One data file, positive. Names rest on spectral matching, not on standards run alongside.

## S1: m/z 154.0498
154.050: 0.097 C7H8NO3+ (precursor) | 148.976: 0.021 | 146.189: 0.021 | 140.034: 1.000 C6H6NO3+ | 137.107: 0.119 | 131.974: 0.039 | 113.964: 0.072 | 112.087: 0.026 | 112.039: 0.387 C5H6NO2+ | 95.060: 0.135 | 72.937: 0.050
Result: Likely formula C7H7NO3 ([M+H]+, ion C7H8NO3+). Estimated probability 0.92. RT 1.4 min.

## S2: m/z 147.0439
147.044: 0.862 C9H7O2+ (precursor) | 142.026: 0.036 | 130.050: 0.033 | 124.015: 0.393 | 123.965: 0.073 | 122.020: 0.026 | 119.086: 0.076 | 119.049: 1.000 C8H7O+ | 105.954: 0.028 | 105.070: 0.062 | 91.054: 0.411 C7H7+ | 84.081: 0.023
Result: Ion formula C9H7O2+; adduct and structure open. May be an in-source fragment. Estimated probability 1.00. RT 2.0 min.

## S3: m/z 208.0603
208.060: 0.088 C10H10NO4+ (precursor) | 190.122: 0.329 | 190.050: 0.022 | 162.128: 0.055 | 162.055: 1.000 C9H8NO2+ | 149.059: 0.048 C9H9O2+
Result: Likely formula C10H9NO4 ([M+H]+, ion C10H10NO4+). Estimated probability 0.91. RT 1.5 min.
Chance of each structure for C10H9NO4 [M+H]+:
2-(6-hydroxy-2-oxo-1,3-dihydroindol-3-yl)acetic acid, O=C(O)CC1C(=O)Nc2cc(O)ccc21 8%
2-(7-hydroxy-2-oxo-1,3-dihydroindol-3-yl)acetic acid, O=C(O)CC1C(=O)Nc2c(O)cccc21 7%
2-(5-hydroxy-2-oxo-1,3-dihydroindol-3-yl)acetic acid, O=C(O)CC1C(=O)Nc2ccc(O)cc21 (in silico) 5%
not listed 80%

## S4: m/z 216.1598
216.158: 0.165 C11H22NO3+ (precursor) | 198.148: 0.248 C11H20NO2+ | 184.133: 0.040 | 180.138: 0.075 C11H18NO+ | 172.133: 0.313 C9H18NO2+ | 157.026: 0.029 | 154.122: 0.089 C9H16NO+ | 140.107: 0.081 C8H14NO+ | 138.127: 0.031 | 123.080: 0.036 | 121.065: 0.042 C8H9O+ | 107.086: 0.028 | 102.055: 1.000 C4H8NO2+ | 96.044: 0.045 C5H6NO+ | 95.085: 0.045 C7H11+ | 93.070: 0.027 | 84.045: 0.032 | 70.065: 0.028
Result: Ion formula C11H22NO3+; adduct and structure open. Estimated probability 0.99. RT 2.3 min.

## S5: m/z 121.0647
121.065: 1.000 C8H9O+ (precursor) | 116.966: 0.062 | 111.044: 0.047 | 105.070: 0.032 | 104.057: 0.032 | 103.054: 0.285 C8H7+ | 102.970: 0.031 | 97.008: 0.110 | 95.049: 0.166 C6H7O+ | 93.070: 0.503 C7H9+ | 91.054: 0.318 C7H7+ | 84.960: 0.121 | 79.054: 0.064 C6H7+ | 70.942: 0.027 | 65.039: 0.035 C5H5+ | 53.039: 0.033 C4H5+
Result: Ion formula C8H9O+; adduct and structure open. Estimated probability 1.00. RT 1.3 min.

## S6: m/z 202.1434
202.144: 0.172 C10H20NO3+ (precursor) | 184.133: 1.000 C10H18NO2+ | 166.123: 0.374 C10H16NO+ | 158.097: 0.086 | 156.138: 0.224 C9H18NO+ | 156.081: 0.148 | 146.060: 0.121 | 142.123: 0.078 C8H16NO+ | 138.128: 0.146 C9H16N+ | 109.076: 0.098 | 84.044: 0.104 C4H6NO+ | 81.070: 0.146 C6H9+ | 67.092: 0.058
Result: Likely formula C10H19NO3 ([M+H]+, ion C10H20NO3+). Estimated probability 0.85. RT 1.7 min.
Chance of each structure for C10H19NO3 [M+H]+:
4-amino-5-oxodecanoic acid, CCCCCC(=O)C(N)CCC(=O)O 23%
8(S)-Amino-2(R)-methyl-7-oxononanoic acid, CC(N)C(=O)CCCCC(C)C(=O)O 4%
not listed 73%

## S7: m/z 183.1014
183.101: 0.235 C10H15O3+ (precursor) | 165.090: 0.142 C10H13O2+ | 165.055: 0.107 | 155.975: 0.065 | 149.042: 0.100 | 140.036: 0.061 | 137.096: 0.118 C9H13O+ | 137.060: 0.130 C8H9O2+ | 133.028: 0.275 | 125.060: 0.117 C7H9O2+ | 123.080: 1.000 C8H11O+ | 113.964: 0.052 | 113.060: 0.059 C6H9O2+ | 99.044: 0.152 C5H7O2+ | 97.065: 0.096 C6H9O+ | 95.086: 0.125 C7H11+ | 93.070: 0.054 C7H9+ | 71.049: 0.091 C4H7O+
Result: Ion formula C10H15O3+; adduct and structure open. Estimated probability 0.98. RT 1.3 min.

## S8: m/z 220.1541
220.154: 0.667 C10H22NO4+ (precursor) | 202.143: 0.130 | 184.133: 0.279 C10H18NO2+ | 178.050: 0.184 | 176.072: 0.144 | 161.060: 0.094 | 161.047: 0.171 | 156.138: 0.136 C9H18NO+ | 142.123: 1.000 C8H16NO+ | 138.127: 0.135 C9H16N+ | 124.112: 0.106 C8H14N+ | 88.039: 0.918 C3H6NO2+ | 60.045: 0.434 C2H6NO+
Result: Ion formula C10H22NO4+; adduct and structure open. Estimated probability 1.00. RT 1.6 min.

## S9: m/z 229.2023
229.202: 1.000 C11H25N4O+ (precursor) | 212.175: 0.165 C11H22N3O+ | 155.118: 0.690 C8H15N2O+ | 113.071: 0.075 C5H9N2O+ | 112.112: 0.075 C7H14N+ | 105.070: 0.108 C8H9+ | 89.025: 0.042 | 84.081: 0.050 C5H10N+ | 70.065: 0.076 C4H8N+
Result: Likely formula C11H24N4O ([M+H]+, ion C11H25N4O+). Estimated probability 0.91. RT 1.6 min.
Chance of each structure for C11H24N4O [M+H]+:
NCCCNCCCCN1CCCNC1=O (in silico) 15%
N-(3-aminopropyl)-N'-(3-isocyanatopropyl)butane-1,4-diamine, NCCCNCCCCNCCCN=C=O 3%
not listed 82%

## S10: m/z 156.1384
156.138: 0.708 C9H18NO+ (precursor) | 147.823: 0.063 | 138.127: 0.062 C9H16N+ | 138.091: 0.176 | 132.976: 0.054 | 132.959: 0.062 | 128.143: 1.000 C8H18N+ | 112.112: 0.130 C7H14N+ | 110.071: 0.128 | 95.085: 0.106 C7H11+ | 90.948: 0.078 | 72.937: 0.142 | 69.070: 0.223 C5H9+ | 55.055: 0.065 C4H7+ | 51.946: 0.041
Result: Ion formula C9H18NO+; adduct and structure open. Estimated probability 0.99. RT 1.3 min.

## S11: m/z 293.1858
293.186: 1.000 C16H25N2O3+ (precursor) | 269.264: 0.091 | 234.112: 0.234 C13H16NO3+ | 233.128: 0.078 C13H17N2O2+ | 188.106: 0.096 C12H14NO+ | 136.075: 0.082 C8H10NO+ | 115.087: 0.094 C5H11N2O+ | 105.055: 0.068 C4H9O3+ | 105.033: 0.591 C7H5O+ | 95.888: 0.063 | 84.081: 0.094 C5H10N+ | 70.065: 0.136 C4H8N+
Result: Likely formula C16H25N2O3 ([M]+, ion C16H25N2O3+). Estimated probability 0.81. RT 1.2 min.
Chance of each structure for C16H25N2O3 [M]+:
C[N+](C)(C)CCCCC(NC(=O)c1ccccc1)C(=O)O (in silico) 15%
not listed 85%

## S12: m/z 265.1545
265.154: 0.169 C14H21N2O3+ (precursor) | 248.128: 0.071 C14H18NO3+ | 237.091: 0.022 | 209.096: 0.048 | 177.055: 1.000 C10H9O3+ feruloyl acylium | 145.028: 0.211 C9H5O2+ | 122.071: 0.030 | 121.028: 0.024 | 120.081: 0.033 | 89.107: 0.043 C4H13N2+ (piece *NCCCCN) | 72.081: 0.044 C4H10N+ (piece *CCCCN)
Result: [M+H]+, C14H20N2O3, COc1cc(C=CC(=O)NCCCCN)ccc1O, Feruloylputrescine [level 2]. RT 1.6 min.

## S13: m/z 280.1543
280.153: 0.274 C15H22NO4+ (precursor) | 221.081: 1.000 C12H13O4+ | 178.058: 0.129 | 177.055: 0.142 C10H9O3+ | 145.029: 0.052 C9H5O2+ | 126.022: 0.020 | 91.054: 0.022 | 85.028: 0.471 C4H5O2+ | 60.081: 0.071 C3H10N+
Result: Ion formula C15H22NO4+; adduct and structure open. Estimated probability 1.00. RT 2.3 min.

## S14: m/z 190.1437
190.144: 0.178 C9H20NO3+ (precursor) | 172.133: 0.371 C9H18NO2+ | 172.075: 0.062 | 162.055: 0.159 | 154.123: 0.068 C9H16NO+ | 137.096: 0.115 C9H13O+ | 130.123: 1.000 C7H16NO+ | 126.128: 0.123 C8H16N+ | 119.085: 0.056 C9H11+ | 113.096: 0.041 C7H13O+ | 112.112: 0.732 C7H14N+ | 109.101: 0.118 C8H13+ | 105.033: 0.279 | 95.085: 0.331 C7H11+ | 93.070: 0.053 C7H9+ | 88.039: 0.297 C3H6NO2+ | 71.049: 0.040 C4H7O+ | 67.055: 0.040 C5H7+
Result: Likely formula C9H19NO3 ([M+H]+, ion C9H20NO3+). Likely class: Carboxylic acids and derivatives. Estimated probability 0.98. RT 1.9 min.
Chance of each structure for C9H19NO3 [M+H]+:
CCCCCC(O)C(N)CC(=O)O (in silico) 19%
CCCCC(O)CC(N)CC(=O)O (in silico) 3%
not listed 78%

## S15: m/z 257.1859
257.186: 1.000 C13H25N2O3+ (precursor) | 239.176: 0.868 C13H23N2O2+ | 195.149: 0.975 C11H19N2O+ | 181.097: 0.112 | 174.213: 0.063 | 141.127: 0.073 C9H17O+ | 120.163: 0.065 | 99.055: 0.150 C4H7N2O+ | 86.060: 0.062 C4H8NO+ | 83.060: 0.074 C4H7N2+ | 81.070: 0.086 C6H9+ | 81.045: 0.672 C4H5N2+ | 73.875: 0.057 | 53.934: 0.054
Result: Likely formula C13H24N2O3 ([M+H]+, ion C13H25N2O3+). Estimated probability 0.71. RT 2.1 min.

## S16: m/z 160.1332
160.134: 0.073 C8H18NO2+ (precursor) | 131.974: 0.040 | 125.096: 0.022 | 113.964: 0.117 | 100.112: 1.000 C6H14N+ | 83.086: 0.038 | 72.937: 0.024 | 55.055: 0.025
Result: Ion formula C8H18NO2+; adduct and structure open. Likely class: Carboxylic acids and derivatives. Estimated probability 1.00. RT 1.6 min.

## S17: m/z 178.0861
178.086: 1.000 C10H12NO2+ (precursor) | 160.076: 0.631 C10H10NO+ | 154.072: 0.031 | 150.091: 0.107 C9H12NO+ | 150.054: 0.067 C8H8NO2+ | 146.032: 0.088 | 134.096: 0.124 C9H12N+ | 132.081: 0.123 C9H10N+ | 132.044: 0.087 C8H6NO+ | 119.049: 0.269 C8H7O+ | 117.057: 0.049 | 91.054: 0.079 C7H7+ | 76.942: 0.027 | 70.064: 0.026 | 58.066: 0.096 C3H8N+
Result: Ion formula C10H12NO2+; adduct and structure open. Estimated probability 0.99. RT 1.7 min.

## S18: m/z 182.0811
182.080: 0.060 C9H12NO3+ (precursor) | 176.980: 0.023 | 164.107: 0.074 | 164.071: 0.029 | 164.017: 0.038 | 140.070: 1.000 C7H10NO2+ | 132.045: 0.036 | 123.091: 0.053 | 123.044: 0.144 C7H7O2+ | 122.060: 0.052 C7H8NO+ | 110.060: 0.036 | 95.049: 0.031
Result: Ion formula C9H12NO3+; adduct and structure open. Estimated probability 1.00. RT 2.1 min.

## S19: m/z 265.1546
265.155: 0.130 C14H21N2O3+ (precursor) | 248.128: 0.069 C14H18NO3+ | 177.055: 1.000 C10H9O3+ feruloyl acylium | 145.028: 0.193 C9H5O2+ | 89.107: 0.045 C4H13N2+ (piece *NCCCCN) | 72.081: 0.099 C4H10N+ (piece *CCCCN)
Result: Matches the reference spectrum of Feruloylputrescine. Formula C14H20N2O3, ion [M+H]+, structure COc1cc(C=CC(=O)NCCCCN)ccc1O. RT 2.0 min.

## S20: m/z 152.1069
152.107: 1.000 C9H14NO+ (precursor) | 134.060: 0.074 | 133.953: 0.026 | 110.060: 0.136 C6H8NO+ | 109.076: 0.029 | 109.052: 0.057 C6H7NO+• | 79.039: 0.026 | 65.012: 0.023 | 61.077: 0.022 | 59.073: 0.025
Result: Ion formula C9H14NO+; adduct and structure open. May be an in-source fragment. Estimated probability 0.93. RT 1.9 min.

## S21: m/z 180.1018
180.102: 0.268 C10H14NO2+ (precursor) | 174.984: 0.215 | 162.091: 0.064 C10H12NO+ | 162.055: 0.339 | 121.064: 0.068 C8H9O+ | 120.081: 1.000 C8H10N+ | 106.102: 0.044 | 78.970: 0.040 | 64.058: 0.045 | 57.936: 0.049
Result: Likely formula C10H13NO2 ([M+H]+, ion C10H14NO2+). Estimated probability 0.99. RT 1.3 min.
Chance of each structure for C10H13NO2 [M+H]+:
Methyl l-phenylalaninate, COC(=O)C(N)Cc1ccccc1 47%
not listed 53%

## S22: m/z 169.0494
169.050: 0.467 C8H9O4+ (precursor) | 154.026: 0.038 | 152.107: 0.252 | 151.123: 0.046 | 141.054: 1.000 C7H9O3+ | 127.038: 0.037 | 126.031: 0.211 C6H6O3+• | 111.044: 0.044 C6H7O2+ | 111.008: 0.037 | 110.079: 0.042 | 109.065: 0.043 | 109.028: 0.305 C6H5O2+ | 100.076: 0.068 | 81.034: 0.076 C5H5O+ | 67.054: 0.031
Result: Likely formula C8H8O4 ([M+H]+, ion C8H9O4+). Estimated probability 0.82. RT 1.6 min.
Chance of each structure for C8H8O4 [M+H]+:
2,6-Dimethoxyquinone, COC1=CC(=O)C=C(OC)C1=O 30%
2,5-Dimethoxy-1,4-benzoquinone, COC1=CC(=O)C(OC)=CC1=O 17%
4,5-dimethoxycyclohexa-3,5-diene-1,2-dione, COC1=CC(=O)C(=O)C=C1OC 9%
3,5-dimethoxycyclohexa-3,5-diene-1,2-dione, COC1=CC(=O)C(=O)C(OC)=C1 5%
not listed 39%

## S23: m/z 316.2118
316.213: 0.483 C16H30NO5+ (precursor) | 296.823: 0.046 | 254.771: 0.044 | 123.117: 0.181 C9H15+ | 115.038: 0.057 C5H7O3+ | 102.091: 1.000 C5H12NO+ | 84.081: 0.049 C5H10N+ | 81.070: 0.042 C6H9+ | 62.060: 0.055 C2H8NO+
Result: Likely formula C16H29NO5 ([M+H]+, ion C16H30NO5+). Likely class: Fatty Acyls. Estimated probability 0.90. RT 1.9 min.
Chance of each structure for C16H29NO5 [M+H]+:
COC(=O)CCC(=O)OCCN1C(C)(C)CC(O)CC1(C)C 11%
CC1(C)CC(OC(=O)CCCC(=O)O)CC(C)(C)N1CCO (in silico) 3%
COC(=O)CCC(=O)OC1CC(C)(C)N(CCO)C(C)(C)C1 (in silico) 3%
not listed 83%

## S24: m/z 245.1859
245.186: 0.068 C12H25N2O3+ (precursor) | 228.161: 0.021 | 199.028: 0.045 | 182.154: 0.043 C11H20NO+ | 165.074: 0.416 | 164.069: 0.057 | 132.102: 0.028 | 130.086: 0.022 | 127.050: 0.030 | 86.096: 1.000 C5H12N+ | 84.081: 0.120 C5H10N+ | 69.070: 0.054 C5H9+
Result: Likely formula C12H24N2O3 ([M+H]+, ion C12H25N2O3+). Estimated probability 0.91. RT 2.1 min.
Chance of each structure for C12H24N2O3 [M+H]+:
Leucylleucine, CC(C)CC(N)C(=O)NC(CC(C)C)C(=O)O 28%
H-Leu-Ile-OH, CCC(C)C(NC(=O)C(N)CC(C)C)C(=O)O 4%
not listed 68%

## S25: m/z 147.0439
147.045: 0.762 C9H7O2+ (precursor) | 142.025: 0.116 | 130.086: 0.064 | 129.053: 0.103 | 124.015: 0.653 | 123.964: 0.189 | 119.085: 0.205 | 119.049: 1.000 C8H7O+ | 105.070: 0.085 | 91.054: 0.402 C7H7+ | 64.927: 0.058
Result: Ion formula C9H7O2+; adduct and structure open. Estimated probability 1.00. RT 1.3 min.

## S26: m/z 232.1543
232.155: 0.322 C11H22NO4+ (precursor) | 219.069: 0.021 | 217.073: 0.023 | 196.133: 0.073 C11H18NO2+ | 190.086: 0.031 | 188.071: 0.024 | 186.091: 0.031 | 172.133: 1.000 C9H18NO2+ | 162.055: 0.035 | 159.100: 0.028 | 154.123: 0.340 C9H16NO+ | 151.112: 0.027 | 133.102: 0.035 | 109.101: 0.074 C8H13+ | 60.045: 0.024 | 56.050: 0.027
Result: Ion formula C11H22NO4+; adduct and structure open. Estimated probability 1.00. RT 2.2 min.

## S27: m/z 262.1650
262.165: 0.371 C12H24NO5+ (precursor) | 244.154: 0.056 C12H22NO4+ | 226.144: 0.214 C12H20NO3+ | 208.133: 0.047 C12H18NO2+ | 202.144: 0.082 C10H20NO3+ | 191.106: 0.032 | 184.133: 1.000 C10H18NO2+ | 182.154: 0.189 C11H20NO+ | 166.123: 0.128 C10H16NO+ | 163.112: 0.027 | 145.101: 0.025 | 138.128: 0.036 | 121.101: 0.031 | 88.039: 0.102 C3H6NO2+ | 85.084: 0.026 | 84.081: 0.078 C5H10N+ | 81.070: 0.036 | 70.065: 0.030
Result: Ion formula C12H24NO5+; adduct and structure open. Estimated probability 1.00. RT 2.2 min.

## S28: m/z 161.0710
161.070: 0.517 C9H9N2O+ (precursor) | 144.044: 0.653 C9H6NO+ | 134.060: 0.032 | 133.065: 0.028 | 118.065: 1.000 C8H8N+ | 115.131: 0.073 | 105.070: 0.080 C8H9+
Result: Likely formula C9H8N2O ([M+H]+, ion C9H9N2O+). Likely class: Indoles and derivatives. Estimated probability 0.99. RT 2.0 min.
Chance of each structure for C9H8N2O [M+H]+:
1H-indole-3-carboxamide, NC(=O)c1c[nH]c2ccccc12 19%
not listed 81%

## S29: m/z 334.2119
334.211: 0.666 C18H28N3O3+ (precursor) | 331.200: 0.043 | 317.186: 0.118 C18H25N2O3+ | 218.118: 0.098 C13H16NO2+ | 204.102: 0.189 C12H14NO2+ | 188.176: 0.580 C9H22N3O+ | 183.951: 0.048 | 177.130: 0.044 | 171.149: 0.192 C9H19N2O+ | 170.165: 0.042 C9H20N3+ | 162.055: 0.105 C9H8NO2+ | 147.044: 1.000 C9H7O2+ | 117.102: 0.105 C5H13N2O+ | 100.076: 0.599 C5H10NO+ | 72.081: 0.321 C4H10N+
Result: Ion formula C18H28N3O3+; adduct and structure open. Likely class: Cinnamic acids and derivatives. Estimated probability 1.00. RT 2.2 min.

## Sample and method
Source given for the study: environmental samples
Instrument: Q Exactive
Preparation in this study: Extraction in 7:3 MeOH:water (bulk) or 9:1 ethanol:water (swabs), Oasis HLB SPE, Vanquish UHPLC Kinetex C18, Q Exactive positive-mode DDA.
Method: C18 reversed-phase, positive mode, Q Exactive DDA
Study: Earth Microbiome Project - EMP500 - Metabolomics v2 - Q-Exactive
